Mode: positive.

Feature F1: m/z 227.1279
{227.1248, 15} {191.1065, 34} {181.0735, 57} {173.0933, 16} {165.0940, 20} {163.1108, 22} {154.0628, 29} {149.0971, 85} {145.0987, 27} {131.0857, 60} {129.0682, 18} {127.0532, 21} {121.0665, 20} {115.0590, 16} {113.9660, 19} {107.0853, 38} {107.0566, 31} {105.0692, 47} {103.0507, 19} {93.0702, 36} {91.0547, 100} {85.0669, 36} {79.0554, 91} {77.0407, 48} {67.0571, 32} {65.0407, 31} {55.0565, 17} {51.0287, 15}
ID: Ion C12H19O4+, likely [M+H]+ of C12H18O4; structure open. Class: Fatty Acyls. Retention time: 8.5 min.
Possible structures for C12H18O4 [M+H]+ (probability): 12-hydroxyjasmonic acid, O=C(O)CC1CCC(=O)C1CC=CCCO (0.43) | 4'-hydroxyjasmonic acid, CC(O)C=CCC1C(=O)CCC1CC(=O)O (0.08) | 8-hydroxyjasmonic acid, CCC=CC(O)C1C(=O)CCC1CC(=O)O (0.04) | not listed (0.45)
Assigned peaks: m/z 191.1065 C12H15O2+ | m/z 163.1108 C11H15O+ | m/z 149.0971 C10H13O+ | m/z 131.0857 C10H11+ | m/z 127.0532 C10H7+ | m/z 107.0853 C8H11+ | m/z 105.0692 C8H9+ | m/z 93.0702 C7H9+ | m/z 91.0547 C7H7+ | m/z 79.0554 C6H7+

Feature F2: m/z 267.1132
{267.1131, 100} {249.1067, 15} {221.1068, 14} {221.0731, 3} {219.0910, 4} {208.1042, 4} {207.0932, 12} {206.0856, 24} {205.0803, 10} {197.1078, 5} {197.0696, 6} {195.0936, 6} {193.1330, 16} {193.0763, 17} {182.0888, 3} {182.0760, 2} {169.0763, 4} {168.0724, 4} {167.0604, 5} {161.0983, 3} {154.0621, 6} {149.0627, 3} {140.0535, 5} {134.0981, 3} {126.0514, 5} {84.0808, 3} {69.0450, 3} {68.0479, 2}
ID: Ion C16H15N2O2+, likely [M+H]+ of C16H14N2O2; structure open. Retention time: 8.5 min.
Assigned peaks: m/z 267.1131 precursor | m/z 221.1068 C15H13N2+ | m/z 219.0910 C15H11N2+ | m/z 207.0932 C14H11N2+ | m/z 197.1078 C13H13N2+ | m/z 197.0696 C12H9N2O+ | m/z 193.0763 C13H9N2+ | m/z 169.0763 C11H9N2+ | m/z 167.0604 C11H7N2+ | m/z 69.0450 C3H5N2+

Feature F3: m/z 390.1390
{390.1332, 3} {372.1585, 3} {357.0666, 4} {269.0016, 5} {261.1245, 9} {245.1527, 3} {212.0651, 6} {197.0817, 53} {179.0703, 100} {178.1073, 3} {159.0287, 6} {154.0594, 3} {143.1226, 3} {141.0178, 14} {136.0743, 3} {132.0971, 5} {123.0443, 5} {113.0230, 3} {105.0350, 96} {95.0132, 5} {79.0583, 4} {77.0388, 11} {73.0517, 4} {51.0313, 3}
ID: Ion C16H24NO10+, likely [M+NH4]+ of C16H20O10; structure open. Class: Organooxygen compounds. Retention time: 8.5 min.
Possible structures for C16H20O10 [M+NH4]+ (probability): O=C(OCC(O)COC1OC(C(=O)O)C(O)C(O)C1O)c1ccccc1 (0.30) | O=C(OCC(CO)OC1OC(C(=O)O)C(O)C(O)C1O)c1ccccc1 (in silico) (0.09) | not listed (0.61)
Assigned peaks: m/z 197.0817 C10H13O4+ | m/z 179.0703 C10H11O3+ | m/z 159.0287 C6H7O5+ | m/z 141.0178 C6H5O4+ | m/z 123.0443 C7H7O2+ | m/z 95.0132 C5H3O2+ | m/z 77.0388 C6H5+

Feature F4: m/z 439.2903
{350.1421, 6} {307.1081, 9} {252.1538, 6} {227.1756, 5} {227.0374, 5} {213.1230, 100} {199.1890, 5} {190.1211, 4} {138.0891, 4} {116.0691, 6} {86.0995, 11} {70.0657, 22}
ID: Ion C22H39N4O5+, likely [M+H]+ of C22H38N4O5; structure open. Class: Polypeptides. Retention time: 8.5 min.
Possible structures for C22H38N4O5 [M+H]+ (probability): CCC(C)C(N)C(=O)NC(CC(C)C)C(=O)N1CCCC1C(=O)N1CCCC1C(=O)O (0.06) | CCC(C)C(NC(=O)C(N)CC(C)C)C(=O)N1CCCC1C(=O)N1CCCC1C(=O)O (in silico) (0.04) | CCC(C)C(N)C(=O)NC(C(=O)N1CCCC1C(=O)N1CCCC1C(=O)O)C(C)CC (in silico) (0.03) | CC(C)CC(N)C(=O)NC(CC(C)C)C(=O)N1CCCC1C(=O)N1CCCC1C(=O)O (in silico) (0.03) | not listed (0.84)
Assigned peaks: m/z 252.1538 C9H22N3O5+ | m/z 227.1756 C12H23N2O2+ | m/z 213.1230 C10H17N2O3+ | m/z 70.0657 C4H8N+

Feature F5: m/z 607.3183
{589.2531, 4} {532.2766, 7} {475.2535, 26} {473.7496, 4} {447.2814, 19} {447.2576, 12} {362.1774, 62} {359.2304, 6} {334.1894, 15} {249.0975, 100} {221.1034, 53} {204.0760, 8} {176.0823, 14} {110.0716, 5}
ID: Ion C27H43N8O8+, likely [M+H]+ of C27H42N8O8; structure open. Retention time: 8.5 min.
Assigned peaks: m/z 532.2766 C26H38N5O7+ | m/z 362.1774 C12H24N7O6+ | m/z 204.0760 C10H10N3O2+ | m/z 176.0823 C9H10N3O+ | m/z 110.0716 C5H8N3+

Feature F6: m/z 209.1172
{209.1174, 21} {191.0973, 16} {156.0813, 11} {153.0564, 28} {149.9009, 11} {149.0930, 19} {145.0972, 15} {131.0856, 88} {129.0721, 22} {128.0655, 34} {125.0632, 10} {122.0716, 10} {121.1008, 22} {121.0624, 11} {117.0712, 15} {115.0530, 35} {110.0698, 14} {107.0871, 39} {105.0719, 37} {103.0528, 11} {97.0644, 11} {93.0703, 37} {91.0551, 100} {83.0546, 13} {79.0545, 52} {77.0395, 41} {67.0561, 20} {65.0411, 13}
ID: Ion formula C12H17O3+; adduct and structure open. Retention time: 8.5 min.
Assigned peaks: m/z 209.1174 precursor | m/z 131.0856 C10H11+ | m/z 121.1008 C9H13+ | m/z 117.0712 C9H9+ | m/z 115.0530 C9H7+ | m/z 97.0644 C6H9O+ | m/z 93.0703 C7H9+ | m/z 91.0551 C7H7+ | m/z 79.0545 C6H7+ | m/z 77.0395 C6H5+

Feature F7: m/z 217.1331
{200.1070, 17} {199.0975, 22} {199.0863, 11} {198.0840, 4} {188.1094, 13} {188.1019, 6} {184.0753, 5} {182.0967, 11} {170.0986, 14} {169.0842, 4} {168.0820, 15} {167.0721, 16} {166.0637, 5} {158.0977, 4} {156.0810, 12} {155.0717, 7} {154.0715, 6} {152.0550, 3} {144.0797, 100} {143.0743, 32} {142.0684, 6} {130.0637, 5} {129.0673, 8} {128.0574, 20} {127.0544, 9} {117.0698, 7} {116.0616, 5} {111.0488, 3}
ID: Ion C13H17N2O+, likely [M+H]+ of C13H16N2O; structure open. Retention time: 8.5 min.
Assigned peaks: m/z 200.1070 C13H14NO+ | m/z 182.0967 C13H12N+ | m/z 168.0820 C12H10N+ | m/z 156.0810 C11H10N+ | m/z 144.0797 C10H10N+ | m/z 127.0544 C10H7+ | m/z 117.0698 C9H9+

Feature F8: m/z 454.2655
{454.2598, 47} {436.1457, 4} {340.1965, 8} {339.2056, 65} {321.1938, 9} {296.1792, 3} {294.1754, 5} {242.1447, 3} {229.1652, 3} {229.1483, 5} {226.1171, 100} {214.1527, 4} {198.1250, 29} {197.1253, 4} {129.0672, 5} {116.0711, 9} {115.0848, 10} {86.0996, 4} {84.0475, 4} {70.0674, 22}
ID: Ion C21H36N5O6+, likely [M+H]+ of C21H35N5O6; structure open. Class: Polypeptides. Retention time: 8.5 min.
Possible structures for C21H35N5O6 [M+H]+ (probability): CCC(C)C(NC(=O)C(CCC(N)=O)NC(=O)C1CCCN1)C(=O)N1CCCC1C(=O)O (in silico) (0.06) | CC(C)CC(NC(=O)C(CCC(N)=O)NC(=O)C1CCCN1)C(=O)N1CCCC1C(=O)O (in silico) (0.06) | not listed (0.88)
Assigned peaks: m/z 340.1965 C15H26N5O4+ | m/z 294.1754 C10H24N5O5+ | m/z 226.1171 C10H16N3O3+ | m/z 197.1253 C5H17N4O4+ | m/z 129.0672 C5H9N2O2+ | m/z 116.0711 C5H10NO2+

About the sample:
Source given for the study: vinegar
Instrument: Agilent 5977B,  TripleTOF5600
Material: commercial vinegar
Study: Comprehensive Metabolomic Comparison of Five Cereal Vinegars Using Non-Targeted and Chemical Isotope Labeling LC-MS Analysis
Keywords: GC-MS, LC-MS
Repository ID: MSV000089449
